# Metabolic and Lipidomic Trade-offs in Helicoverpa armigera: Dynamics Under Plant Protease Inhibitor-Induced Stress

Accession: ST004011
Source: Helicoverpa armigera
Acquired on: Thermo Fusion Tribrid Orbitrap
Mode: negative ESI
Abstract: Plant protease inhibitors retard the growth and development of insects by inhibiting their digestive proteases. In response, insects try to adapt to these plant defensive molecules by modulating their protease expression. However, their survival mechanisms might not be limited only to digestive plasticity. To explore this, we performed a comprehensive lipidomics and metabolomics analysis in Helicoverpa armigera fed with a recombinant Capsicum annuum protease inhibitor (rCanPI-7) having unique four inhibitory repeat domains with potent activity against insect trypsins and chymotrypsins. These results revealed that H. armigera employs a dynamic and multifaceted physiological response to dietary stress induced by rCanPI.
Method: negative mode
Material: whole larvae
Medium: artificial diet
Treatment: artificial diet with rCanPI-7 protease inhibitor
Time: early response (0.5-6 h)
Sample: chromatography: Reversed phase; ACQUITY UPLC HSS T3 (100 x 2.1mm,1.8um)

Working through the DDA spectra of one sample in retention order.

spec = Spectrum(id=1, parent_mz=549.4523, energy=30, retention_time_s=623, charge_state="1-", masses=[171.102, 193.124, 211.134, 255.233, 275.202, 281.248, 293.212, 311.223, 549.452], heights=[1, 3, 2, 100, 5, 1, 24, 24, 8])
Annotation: The ion is C34H61O5-. Class: Fatty Acyls. Confidence 1.00.
Fragment ions: 549.452 C34H61O5- (precursor); 311.223 C18H31O4-; 293.212 C18H29O3-; 275.202 C18H27O2-; 255.233 C16H31O2-

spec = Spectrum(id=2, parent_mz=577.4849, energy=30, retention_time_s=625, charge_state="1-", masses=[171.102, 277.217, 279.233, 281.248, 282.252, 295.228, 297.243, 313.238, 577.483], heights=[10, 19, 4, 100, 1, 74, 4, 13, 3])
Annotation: The ion is C36H65O5-. Class: Fatty Acyls. Confidence 1.00.
Fragment ions: 577.483 C36H65O5- (precursor); 313.238 C18H33O4-; 295.228 C18H31O3-; 281.248 C18H33O2-; 277.217 C18H29O2-; 171.102 C9H15O3-

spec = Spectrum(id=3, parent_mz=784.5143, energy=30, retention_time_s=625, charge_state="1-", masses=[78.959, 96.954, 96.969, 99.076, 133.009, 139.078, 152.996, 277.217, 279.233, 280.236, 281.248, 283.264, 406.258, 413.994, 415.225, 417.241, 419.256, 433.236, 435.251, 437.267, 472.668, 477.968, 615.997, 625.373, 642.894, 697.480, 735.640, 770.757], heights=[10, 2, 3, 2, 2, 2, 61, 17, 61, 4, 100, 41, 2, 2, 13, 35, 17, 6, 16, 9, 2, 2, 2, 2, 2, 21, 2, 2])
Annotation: Lipid: PS 18:1_18:2 (C42H76NO10P, [M-H]-). Chain lengths come from the fragments; sn-positions and double-bond positions are open.
Fragment ions: 697.480 C39H70O8P- (loss of C3H5NO2); 437.267 C21H42O7P-; 435.251 C21H40O7P-; 433.236 C21H38O7P-; 417.241 C21H38O6P-; 283.264 C18H35O2-; 281.248 C18H33O2-; 279.233 C18H31O2-; 277.217 C18H29O2-; 152.996 C3H6O5P-; 78.959 O3P-

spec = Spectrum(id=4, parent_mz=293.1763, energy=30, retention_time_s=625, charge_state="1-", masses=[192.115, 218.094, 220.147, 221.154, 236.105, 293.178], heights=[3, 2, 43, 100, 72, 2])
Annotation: Level 4: C17H25O4-.
Fragment ions: 293.178 C17H25O4- (precursor); 236.105 C13H16O4-•; 221.154 C14H21O2- (loss of C3H4O2); 220.147 C14H20O2-•

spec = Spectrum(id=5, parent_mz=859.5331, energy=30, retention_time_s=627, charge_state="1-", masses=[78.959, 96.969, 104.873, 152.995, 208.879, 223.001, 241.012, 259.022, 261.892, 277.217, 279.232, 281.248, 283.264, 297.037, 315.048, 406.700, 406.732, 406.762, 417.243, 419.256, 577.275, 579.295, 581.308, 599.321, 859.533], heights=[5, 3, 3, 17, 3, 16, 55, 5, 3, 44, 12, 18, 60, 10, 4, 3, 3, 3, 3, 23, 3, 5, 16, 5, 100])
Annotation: PI 18:0_18:3, C45H81O13P, [M-H]-; phosphatidylinositol by its class-specific fragments.
Fragment ions: 859.533 C45H80O13P- (precursor); 599.321 C27H52O12P-; 581.308 C27H50O11P-; 579.295 C27H48O11P-; 577.275 C27H46O11P-; 419.256 C21H40O6P-; 315.048 C9H16O10P-; 297.037 C9H14O9P-; 283.264 C18H35O2-; 281.248 C18H33O2-; 279.232 C18H31O2-; 277.217 C18H29O2-; 259.022 C6H12O9P-; 241.012 C6H10O8P-; 223.001 C6H8O7P-; 152.995 C3H6O5P-; 96.969 H2O4P-; 78.959 O3P-

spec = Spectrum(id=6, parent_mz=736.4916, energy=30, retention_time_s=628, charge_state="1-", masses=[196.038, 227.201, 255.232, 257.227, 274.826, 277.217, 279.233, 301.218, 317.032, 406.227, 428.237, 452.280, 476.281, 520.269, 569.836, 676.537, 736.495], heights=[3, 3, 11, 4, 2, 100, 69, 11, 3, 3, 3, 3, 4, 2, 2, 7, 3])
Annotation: Head-group and chain ions give phosphatidylethanolamine: PE 18:2_18:3, C41H72NO8P, [M-H]-. Chain lengths come from the fragments; sn-positions and double-bond positions are open.
Fragment ions: 736.495 C41H71NO8P- (precursor); 301.218 C20H29O2-; 279.233 C18H31O2-; 277.217 C18H29O2-; 257.227 C19H29-; 255.232 C16H31O2-

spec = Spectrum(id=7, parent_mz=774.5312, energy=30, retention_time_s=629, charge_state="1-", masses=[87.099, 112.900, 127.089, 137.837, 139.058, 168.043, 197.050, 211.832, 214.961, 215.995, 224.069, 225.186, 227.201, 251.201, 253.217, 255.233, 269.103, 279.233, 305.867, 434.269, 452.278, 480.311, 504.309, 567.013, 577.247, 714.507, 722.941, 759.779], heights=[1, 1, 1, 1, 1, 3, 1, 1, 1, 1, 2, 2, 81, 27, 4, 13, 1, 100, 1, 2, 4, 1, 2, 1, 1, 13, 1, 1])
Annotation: phosphatidylcholine; PC 14:0_18:2; C40H76NO8P; [M+HCOO]-. Chain lengths come from the fragments; sn-positions and double-bond positions are open.
Fragment ions: 714.507 C39H73NO8P- (loss of C2H4O2); 279.233 C18H31O2-; 255.233 C16H31O2-; 251.201 C16H27O2-; 227.201 C14H27O2-

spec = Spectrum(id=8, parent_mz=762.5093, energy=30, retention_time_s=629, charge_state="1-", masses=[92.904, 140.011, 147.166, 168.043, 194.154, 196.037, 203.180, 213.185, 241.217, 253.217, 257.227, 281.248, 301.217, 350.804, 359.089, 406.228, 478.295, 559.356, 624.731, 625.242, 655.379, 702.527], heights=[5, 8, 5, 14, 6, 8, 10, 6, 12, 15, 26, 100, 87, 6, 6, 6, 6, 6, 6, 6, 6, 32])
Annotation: Fragments are those of a phosphatidylethanolamine. Mass fits PE 18:1_20:5, C43H74NO8P, as [M-H]-. Double-bond positions are not determined.
Fragment ions: 559.356 C33H52O5P-; 478.295 C23H45NO7P-; 359.089 C15H20O8P-; 301.217 C20H29O2-; 281.248 C18H33O2-; 257.227 C19H29-; 253.217 C16H29O2-; 241.217 C15H29O2-; 213.185 C13H25O2-; 203.180 C15H23-; 196.037 C5H11NO5P-; 194.154 C12H20NO-; 168.043 C4H11NO4P-; 140.011 C2H7NO4P-

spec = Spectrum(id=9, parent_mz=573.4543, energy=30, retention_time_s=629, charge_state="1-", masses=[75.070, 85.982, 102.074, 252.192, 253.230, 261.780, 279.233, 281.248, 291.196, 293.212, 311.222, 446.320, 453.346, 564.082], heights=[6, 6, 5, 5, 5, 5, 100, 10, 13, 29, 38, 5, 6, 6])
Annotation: The ion is C36H61O5-. Class: Fatty Acyls. Confidence 1.00.
Fragment ions: 311.222 C18H31O4-; 293.212 C18H29O3-; 291.196 C18H27O3-; 281.248 C18H33O2-; 279.233 C18H31O2-

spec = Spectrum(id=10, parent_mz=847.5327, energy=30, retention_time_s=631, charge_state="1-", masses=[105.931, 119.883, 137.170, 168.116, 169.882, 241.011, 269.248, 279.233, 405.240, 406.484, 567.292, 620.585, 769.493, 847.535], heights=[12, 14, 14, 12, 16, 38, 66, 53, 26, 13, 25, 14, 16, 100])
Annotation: Fragments are those of a phosphatidylinositol. Mass fits PI 17:0_18:2, C44H81O13P, as [M-H]-. Chain lengths come from the fragments; sn-positions and double-bond positions are open.
Fragment ions: 847.535 C44H80O13P- (precursor); 567.292 C26H48O11P-; 405.240 C20H38O6P-; 279.233 C18H31O2-; 269.248 C17H33O2-; 241.011 C6H10O8P-

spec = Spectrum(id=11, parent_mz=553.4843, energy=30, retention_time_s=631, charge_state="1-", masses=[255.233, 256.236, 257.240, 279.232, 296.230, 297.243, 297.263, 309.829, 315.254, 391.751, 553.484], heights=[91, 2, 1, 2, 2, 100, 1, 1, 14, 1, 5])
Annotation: The ion is C34H65O5-. Class: Fatty Acyls. Confidence 0.98.
Fragment ions: 553.484 C34H65O5- (precursor); 315.254 C18H35O4-; 297.243 C18H33O3-; 255.233 C16H31O2-

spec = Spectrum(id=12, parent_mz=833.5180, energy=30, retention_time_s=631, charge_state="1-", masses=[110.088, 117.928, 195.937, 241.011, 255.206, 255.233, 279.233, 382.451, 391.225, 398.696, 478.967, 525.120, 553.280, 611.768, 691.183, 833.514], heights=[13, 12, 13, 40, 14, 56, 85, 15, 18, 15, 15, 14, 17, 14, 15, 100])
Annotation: C43H78O13P-; most likely C43H79O13P as [M-H]-. No structure assigned. Class: Glycerophospholipids. Confidence 1.00.
Fragment ions: 833.514 C43H78O13P- (precursor); 553.280 C25H46O11P-; 279.233 C18H31O2-; 255.233 C16H31O2-; 241.011 C6H10O8P-

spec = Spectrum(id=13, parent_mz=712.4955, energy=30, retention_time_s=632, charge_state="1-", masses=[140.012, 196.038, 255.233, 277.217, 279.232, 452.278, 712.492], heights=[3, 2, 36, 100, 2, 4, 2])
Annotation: Fragments are those of a phosphatidylethanolamine. Mass fits PE 16:0_18:3, C39H72NO8P, as [M-H]-. Double-bond positions are not determined.
Fragment ions: 712.492 C39H71NO8P- (precursor); 452.278 C21H43NO7P-; 277.217 C18H29O2-; 255.233 C16H31O2-

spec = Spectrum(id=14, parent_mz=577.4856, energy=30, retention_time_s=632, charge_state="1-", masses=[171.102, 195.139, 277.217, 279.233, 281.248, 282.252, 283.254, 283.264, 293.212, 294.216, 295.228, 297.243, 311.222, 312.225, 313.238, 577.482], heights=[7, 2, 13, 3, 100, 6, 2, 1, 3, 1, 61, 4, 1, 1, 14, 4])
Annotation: The ion is C36H65O5-. Class: Fatty Acyls. Confidence 1.00.
Fragment ions: 577.482 C36H65O5- (precursor); 313.238 C18H33O4-; 295.228 C18H31O3-; 281.248 C18H33O2-; 277.217 C18H29O2-; 171.102 C9H15O3-

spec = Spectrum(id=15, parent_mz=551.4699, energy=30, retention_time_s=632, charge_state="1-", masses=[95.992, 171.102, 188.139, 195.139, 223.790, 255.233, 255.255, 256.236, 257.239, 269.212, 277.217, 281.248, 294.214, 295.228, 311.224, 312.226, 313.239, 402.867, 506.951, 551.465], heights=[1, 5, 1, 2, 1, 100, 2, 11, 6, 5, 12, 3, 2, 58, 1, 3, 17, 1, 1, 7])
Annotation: The ion is C34H63O5-. Class: Fatty Acyls. Confidence 1.00.
Fragment ions: 551.465 C34H63O5- (precursor); 313.239 C18H33O4-; 295.228 C18H31O3-; 277.217 C18H29O2-; 269.212 C16H29O3-; 255.233 C16H31O2-; 171.102 C9H15O3-

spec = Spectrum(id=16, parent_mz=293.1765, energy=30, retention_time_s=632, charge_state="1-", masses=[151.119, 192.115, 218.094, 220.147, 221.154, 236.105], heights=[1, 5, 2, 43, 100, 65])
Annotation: Precursor ion composition C17H25O4-; no structure assigned.
Fragment ions: 236.105 C13H16O4-•; 221.154 C14H21O2- (loss of C3H4O2); 220.147 C14H20O2-•

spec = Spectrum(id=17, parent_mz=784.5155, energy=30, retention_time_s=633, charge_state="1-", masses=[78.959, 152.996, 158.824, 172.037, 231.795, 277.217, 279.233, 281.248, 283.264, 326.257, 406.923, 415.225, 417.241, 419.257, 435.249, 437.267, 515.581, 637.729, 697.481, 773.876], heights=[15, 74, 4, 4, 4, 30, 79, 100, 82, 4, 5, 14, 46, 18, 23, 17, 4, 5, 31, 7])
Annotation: Level 3: PS 36:3 | C42H76NO10P | [M-H]-.
Fragment ions: 697.481 C39H70O8P- (loss of C3H5NO2); 437.267 C21H42O7P-; 435.249 C21H40O7P-; 417.241 C21H38O6P-; 283.264 C18H35O2-; 281.248 C18H33O2-; 279.233 C18H31O2-; 277.217 C18H29O2-; 152.996 C3H6O5P-; 78.959 O3P-

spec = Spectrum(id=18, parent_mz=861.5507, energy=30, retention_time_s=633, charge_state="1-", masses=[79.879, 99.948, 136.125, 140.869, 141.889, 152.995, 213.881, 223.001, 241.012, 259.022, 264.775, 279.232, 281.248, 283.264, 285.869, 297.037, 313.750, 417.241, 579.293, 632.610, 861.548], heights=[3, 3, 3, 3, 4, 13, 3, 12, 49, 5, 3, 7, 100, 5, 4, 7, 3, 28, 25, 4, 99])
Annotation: Fragments are those of a phosphatidylinositol. Mass fits PI 18:1_18:1, C45H83O13P, as [M-H]-. Double-bond positions are not determined.
Fragment ions: 861.548 C45H82O13P- (precursor); 579.293 C27H48O11P-; 297.037 C9H14O9P-; 283.264 C18H35O2-; 281.248 C18H33O2-; 279.232 C18H31O2-; 259.022 C6H12O9P-; 241.012 C6H10O8P-; 223.001 C6H8O7P-; 152.995 C3H6O5P-

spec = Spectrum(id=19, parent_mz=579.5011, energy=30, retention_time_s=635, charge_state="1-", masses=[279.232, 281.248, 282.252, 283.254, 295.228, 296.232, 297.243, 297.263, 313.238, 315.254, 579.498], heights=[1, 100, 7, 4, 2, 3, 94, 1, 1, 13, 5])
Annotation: The ion is C36H67O5-. Class: Fatty Acyls. Confidence 0.92.
Fragment ions: 579.498 C36H67O5- (precursor); 315.254 C18H35O4-; 297.243 C18H33O3-; 281.248 C18H33O2-

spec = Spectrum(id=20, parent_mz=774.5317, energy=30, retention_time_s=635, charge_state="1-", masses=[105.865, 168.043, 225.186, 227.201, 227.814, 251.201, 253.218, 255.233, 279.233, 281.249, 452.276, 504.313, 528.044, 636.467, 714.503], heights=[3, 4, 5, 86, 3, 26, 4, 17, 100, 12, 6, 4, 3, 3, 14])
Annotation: Level 3: PC 14:0_18:2 | C40H76NO8P | [M+HCOO]-. Double-bond positions are not determined.
Fragment ions: 714.503 C39H73NO8P- (loss of C2H4O2); 452.276 C21H43NO7P-; 281.249 C18H33O2-; 279.233 C18H31O2-; 255.233 C16H31O2-; 253.218 C16H29O2-; 251.201 C16H27O2-; 227.201 C14H27O2-; 225.186 C14H25O2-; 168.043 C4H11NO4P-

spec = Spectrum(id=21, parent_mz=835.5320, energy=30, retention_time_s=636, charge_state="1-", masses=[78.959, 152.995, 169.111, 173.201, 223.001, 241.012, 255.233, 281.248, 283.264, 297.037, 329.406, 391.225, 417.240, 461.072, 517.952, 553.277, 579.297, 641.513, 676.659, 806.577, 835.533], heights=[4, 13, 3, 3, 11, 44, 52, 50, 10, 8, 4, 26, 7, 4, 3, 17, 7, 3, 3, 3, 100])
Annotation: Fragments are those of a phosphatidylinositol. Mass fits PI 16:0_18:1, C43H81O13P, as [M-H]-. Chain lengths come from the fragments; sn-positions and double-bond positions are open.
Fragment ions: 835.533 C43H80O13P- (precursor); 553.277 C25H46O11P-; 417.240 C21H38O6P-; 391.225 C19H36O6P-; 297.037 C9H14O9P-; 283.264 C18H35O2-; 281.248 C18H33O2-; 255.233 C16H31O2-; 241.012 C6H10O8P-; 223.001 C6H8O7P-; 152.995 C3H6O5P-; 78.959 O3P-

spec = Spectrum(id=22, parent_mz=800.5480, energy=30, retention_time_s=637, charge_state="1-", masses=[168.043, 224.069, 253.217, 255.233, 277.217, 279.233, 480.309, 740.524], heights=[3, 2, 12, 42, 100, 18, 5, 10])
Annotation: Fragments are those of a phosphatidylcholine. Mass fits PC 16:0_18:3, C42H78NO8P, as [M+HCOO]-. Chain lengths come from the fragments; sn-positions and double-bond positions are open.
Fragment ions: 740.524 C41H75NO8P- (loss of C2H4O2); 480.309 C23H47NO7P-; 279.233 C18H31O2-; 277.217 C18H29O2-; 255.233 C16H31O2-; 253.217 C16H29O2-
